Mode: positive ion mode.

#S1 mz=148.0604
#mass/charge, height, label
84.045, 100, C4H6NO+ (loss of CH2O2 + H2O)
85.048, 5, 
89.940, 5, 
102.055, 30, C4H8NO2+ (loss of CH2O2)
105.034, 4, 
107.951, 9, 
130.008, 4, 
130.050, 29, C5H8NO3+ (loss of H2O)
130.966, 14, 
148.060, 5, precursor
Best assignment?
Level 2: glutamic acid | C5H9NO4 | [M+H]+ | NC(CCC(=O)O)C(=O)O. RT 0.8 min.

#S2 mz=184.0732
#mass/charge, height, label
60.082, 11, C3H10N+ protonated trimethylamine
71.074, 2, 
86.097, 57, C5H12N+ (loss of H3PO4)
87.100, 3, 
98.985, 3, H4O4P+ (loss of C5H11N)
104.107, 1, C5H14NO+ choline
125.000, 39, C2H6O4P+ (loss of C3H9N)
184.073, 100, precursor
Annotation?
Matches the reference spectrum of Phosphocholine. Formula C5H15NO4P, ion [M]+, structure C[N+](C)(C)CCOP(=O)(O)O. A positional isomer or stereoisomer could give the same spectrum. Belongs to Organonitrogen compounds. RT 0.3 min.

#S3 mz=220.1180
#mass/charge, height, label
121.065, 33, C8H9O+ (loss of CH9NO4)
125.060, 16, C7H9O2+ (loss of C2H9NO3)
139.075, 35, C8H11O2+ (loss of CH7NO3)
143.070, 28, C7H11O3+ (loss of C2H7NO2)
149.060, 27, C9H9O2+ (loss of H9NO3)
167.070, 58, C9H11O3+ (loss of 2 H2O + NH3)
185.081, 100, C9H13O4+ (loss of H2O + NH3)
186.084, 15, 
196.933, 21, 
203.091, 20, C9H15O5+ (loss of NH3)
Identity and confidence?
Likely formula C9H14O5 ([M+NH4]+, ion C9H18NO5+). Confidence 0.96. RT 0.8 min.
Possible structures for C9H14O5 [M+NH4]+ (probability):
  0.04 3-hydroxy-4-(6-oxooxan-2-yl)butanoic acid, O=C(O)CC(O)CC1CCCC(=O)O1
  0.04 4-oxononanedioic acid, O=C(O)CCCCC(=O)CCC(=O)O
  0.03 O=C(O)CCC1CCC(CC(=O)O)O1 (in silico)
  0.89 none of these

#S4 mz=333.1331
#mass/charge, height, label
74.097, 2, 
137.060, 94, C8H9O2+
138.063, 10, 
149.060, 3, 
167.070, 100, C9H11O3+
168.074, 10, 
211.075, 3, 
283.097, 3, 
288.098, 3, 
315.122, 2, 
Best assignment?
Composition C18H21O6+; not identified further. Confidence 1.00. RT 2.0 min.

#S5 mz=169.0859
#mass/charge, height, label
81.070, 29, C6H9+ (loss of C3H4O3)
95.086, 35, C7H11+ (loss of C2H2O3)
100.112, 13, 
109.065, 37, C7H9O+ (loss of C2H4O2)
123.081, 43, C8H11O+ (loss of CH2O2)
125.108, 16, 
128.019, 12, 
141.091, 100, C8H13O2+ (loss of CO)
146.030, 12, 
169.086, 13, precursor
Identity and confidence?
Composition C9H13O3+; not identified further. Confidence 1.00. RT 2.2 min.

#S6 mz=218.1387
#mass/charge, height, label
99.044, 33, C5H7O2+
123.081, 10, C8H11O+ (loss of C2H9NO3)
127.076, 9, C7H11O2+ (loss of C3H9NO2)
154.942, 10, 
155.107, 18, C9H15O2+ (loss of CH5NO2)
165.091, 29, C10H13O2+ (loss of 2 H2O + NH3)
172.952, 18, 
176.972, 8, 
183.102, 100, C10H15O3+ (loss of H2O + NH3)
184.105, 10, 
Annotation?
Likely formula C10H16O4 ([M+NH4]+, ion C10H20NO4+). Confidence 0.96. RT 1.6 min.
Possible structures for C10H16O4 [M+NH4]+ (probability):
  0.17 6,9-dioxo-decanoic acid, CC(=O)CCC(=O)CCCCC(=O)O
  0.83 none of these

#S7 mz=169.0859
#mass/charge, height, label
79.055, 7, C6H7+ (loss of C3H6O3)
81.070, 14, C6H9+ (loss of C3H4O3)
95.086, 9, C7H11+ (loss of C2H2O3)
109.065, 100, C7H9O+ (loss of C2H4O2)
110.068, 9, 
111.044, 50, C6H7O2+ (loss of C3H6O)
123.081, 35, C8H11O+ (loss of CH2O2)
128.019, 8, 
146.030, 7, 
151.075, 27, C9H11O2+ (loss of H2O)
What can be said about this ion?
Likely formula C9H12O3 ([M+H]+, ion C9H13O3+). Confidence 0.91. RT 1.9 min.

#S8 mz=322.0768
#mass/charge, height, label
84.045, 100, C4H6NO+
102.055, 23, C4H8NO2+
112.051, 55, 
130.050, 47, C5H8NO3+
174.040, 17, C6H8NO5+
194.045, 58, C9H8NO4+
212.055, 76, C9H10NO5+
222.039, 19, C10H8NO5+
240.050, 32, C10H10NO6+ (loss of CH6O4)
258.061, 36, C10H12NO7+ (loss of CH2O2 + H2O)
Annotation?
Likely formula C11H15NO10 ([M+H]+, ion C11H16NO10+). Class: Carboxylic acids and derivatives. Confidence 0.95. RT 0.6 min.
Possible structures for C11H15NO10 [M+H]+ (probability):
  0.30 O=C(O)CCC(NC(=O)CC(O)(CC(=O)O)C(=O)O)C(=O)O
  0.23 O=C(O)CCC(NC(=O)C(O)(CC(=O)O)CC(=O)O)C(=O)O
  0.05 NC(CCC(=O)O)C(=O)OC(CC(=O)O)(CC(=O)O)C(=O)O
  0.42 none of these

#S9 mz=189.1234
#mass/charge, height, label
86.097, 100, C5H12N+
87.100, 7, 
130.050, 4, 
132.102, 68, C6H14NO2+ (loss of C2H3NO)
133.105, 5, 
143.118, 44, C7H15N2O+ (loss of CH2O2)
144.121, 4, 
189.124, 2, precursor
Best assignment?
Likely formula C8H16N2O3 ([M+H]+, ion C8H17N2O3+). Class: Carboxylic acids and derivatives. Confidence 0.96. RT 0.7 min.
Possible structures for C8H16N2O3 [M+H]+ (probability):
  0.15 Gly-Ile, CCC(C)C(NC(=O)CN)C(=O)O
  0.12 Gly-Leu, CC(C)CC(NC(=O)CN)C(=O)O
  0.73 none of these

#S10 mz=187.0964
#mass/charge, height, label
79.055, 9, C6H7+
81.070, 17, C6H9+
95.086, 32, C7H11+ (loss of C2H4O4)
105.070, 12, C8H9+ (loss of CH6O4)
123.081, 100, C8H11O+ (loss of CH2O2 + H2O)
124.084, 10, 
141.091, 9, C8H13O2+ (loss of CH2O2)
151.075, 37, C9H11O2+ (loss of 2 H2O)
169.086, 15, C9H13O3+ (loss of H2O)
187.096, 6, precursor
Identity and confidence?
Composition C9H15O4+; not identified further. Confidence 1.00. RT 2.2 min.

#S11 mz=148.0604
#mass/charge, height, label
84.045, 100, C4H6NO+ (loss of CH2O2 + H2O)
85.048, 5, 
87.045, 3, 
89.940, 3, 
102.055, 30, C4H8NO2+ (loss of CH2O2)
105.034, 3, 
107.951, 5, 
130.050, 31, C5H8NO3+ (loss of H2O)
130.966, 7, 
148.060, 6, precursor
Identity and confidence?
Neutral formula C5H9NO4 ([M+H]+); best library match glutamic acid, SMILES NC(CCC(=O)O)C(=O)O. RT 0.6 min.

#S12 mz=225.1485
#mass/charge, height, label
81.070, 15, C6H9+
85.029, 99, C4H5O2+
109.101, 14, C8H13+
121.101, 11, C9H13+
123.117, 100, C9H15+
124.120, 13, 
125.060, 8, C7H9O2+
147.117, 7, C11H15+ (loss of C2H6O3)
149.096, 13, C10H13O+ (loss of C3H8O2)
207.138, 17, C13H19O2+ (loss of H2O)
What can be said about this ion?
Composition C13H21O3+; not identified further. Confidence 1.00. RT 2.3 min.

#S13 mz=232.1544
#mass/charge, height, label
72.045, 35, C3H6NO+
97.065, 7, C6H9O+
111.081, 9, C7H11O+
118.050, 100, C4H8NO3+
127.075, 5, C7H11O2+
139.075, 13, C8H11O2+ (loss of C3H11NO2)
157.086, 23, C8H13O3+ (loss of C3H9NO)
197.117, 6, C11H17O3+ (loss of H2O + NH3)
199.096, 12, 
217.107, 5, 
Annotation?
Tentative composition C11H22NO4+. Confidence 0.73. RT 2.1 min.

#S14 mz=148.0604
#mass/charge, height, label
84.045, 100, C4H6NO+ (loss of CH2O2 + H2O)
89.940, 14, 
97.008, 12, 
102.055, 23, C4H8NO2+ (loss of CH2O2)
105.034, 14, 
107.951, 27, 
125.961, 11, 
130.008, 14, 
130.050, 25, C5H8NO3+ (loss of H2O)
130.967, 41, 
Identity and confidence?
glutamic acid, NC(CCC(=O)O)C(=O)O; C5H9NO4, [M+H]+. No standard was run. Class: Carboxylic acids and derivatives. Confidence 0.94. RT 1.2 min.
Possible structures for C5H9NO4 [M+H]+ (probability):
  0.94 glutamic acid, NC(CCC(=O)O)C(=O)O
  0.06 none of these

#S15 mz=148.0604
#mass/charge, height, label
56.050, 3, C3H6N+ (loss of C2H4O4)
84.045, 100, C4H6NO+ (loss of CH2O2 + H2O)
85.048, 6, 
87.045, 2, 
94.042, 3, 
102.055, 28, C4H8NO2+ (loss of CH2O2)
130.050, 27, C5H8NO3+ (loss of H2O)
130.966, 2, 
148.060, 6, precursor
Annotation?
Putatively glutamic acid (C5H9NO4, [M+H]+): NC(CCC(=O)O)C(=O)O. Class: Organic acids and derivatives / Carboxylic acids and derivatives. RT 0.5 min.

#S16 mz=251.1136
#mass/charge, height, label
72.081, 5, C4H10N+
73.065, 5, C4H9O+
97.065, 39, C6H9O+
137.046, 100, C5H5N4O+
179.107, 6, 
187.917, 4, 
211.941, 9, 
229.928, 6, 
233.103, 14, C11H13N4O2+ (loss of H2O)
251.113, 85, precursor
What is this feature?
Likely formula C11H14N4O3 ([M+H]+, ion C11H15N4O3+). Confidence 0.93. RT 0.9 min.
Possible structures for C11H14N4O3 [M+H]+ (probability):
  0.18 O=C(O)CCCCCn1cnc2c(=O)[nH]cnc21 (in silico)
  0.06 Aristeromycin M, CC1CC(n2cnc3c(=O)[nH]cnc32)C(O)C1O
  0.76 none of these

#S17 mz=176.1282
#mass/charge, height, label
81.070, 14, C6H9+ (loss of C2H9NO3)
95.086, 15, C7H11+ (loss of CH7NO3)
97.065, 18, C6H9O+ (loss of C2H9NO2)
123.081, 28, C8H11O+ (loss of 2 H2O + NH3)
125.003, 14, 
128.951, 48, 
135.945, 18, 
141.091, 100, C8H13O2+ (loss of H2O + NH3)
142.094, 11, 
146.961, 15, 
Best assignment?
Likely formula C8H14O3 ([M+NH4]+, ion C8H18NO3+). Confidence 0.93. RT 1.5 min.
Possible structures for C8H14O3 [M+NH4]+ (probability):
  0.05 5-ethyl-5-[(1R)-1-hydroxyethyl]oxolan-2-one, CCC1(C(C)O)CCC(=O)O1
  0.05 4-ethyl-5-oxohexanoic acid, CCC(CCC(=O)O)C(C)=O
  0.04 6-(1-hydroxyethyl)-5-methyloxan-2-one, CC(O)C1OC(=O)CCC1C
  0.86 none of these

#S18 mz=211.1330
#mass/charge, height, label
71.050, 14, C4H7O+
93.070, 7, C7H9+
95.050, 54, C6H7O+
99.044, 100, C5H7O2+
109.065, 23, C7H9O+
133.101, 7, C10H13+ (loss of C2H6O3)
135.080, 16, C9H11O+ (loss of C3H8O2)
151.112, 13, C10H15O+ (loss of C2H4O2)
153.091, 14, C9H13O2+ (loss of C3H6O)
169.122, 23, C10H17O2+ (loss of C2H2O)
Annotation?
Composition C12H19O3+; not identified further. Confidence 1.00. RT 2.1 min.

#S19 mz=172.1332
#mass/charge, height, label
67.055, 55, C5H7+
74.061, 18, 
99.081, 27, C6H11O+ (loss of C3H7NO)
100.112, 34, 
109.101, 100, C8H13+ (loss of CH5NO2)
110.105, 11, 
130.966, 36, 
137.096, 10, C9H13O+ (loss of H2O + NH3)
148.977, 36, 
155.107, 17, C9H15O2+ (loss of NH3)
What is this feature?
Composition C9H18NO2+; not identified further. Confidence 0.99. RT 2.2 min.

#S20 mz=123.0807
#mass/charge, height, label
67.055, 30, C5H7+ (loss of C3H4O)
70.013, 27, 
79.018, 88, C5H3O+ (loss of C3H8)
81.070, 40, C6H9+ (loss of C2H2O)
88.024, 33, 
95.050, 28, C6H7O+ (loss of C2H4)
95.086, 32, C7H11+ (loss of CO)
96.045, 24, 
100.025, 51, 
123.081, 100, precursor
What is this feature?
Likely formula C8H10O ([M+H]+, ion C8H11O+). Confidence 0.94. RT 1.5 min.

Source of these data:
Source: Homo sapiens
Mass spectrometer: Q Exactive
Study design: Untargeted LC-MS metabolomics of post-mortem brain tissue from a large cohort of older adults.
Material: brain tissue
Study: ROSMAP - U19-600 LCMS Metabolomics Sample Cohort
Tags: brain
Repository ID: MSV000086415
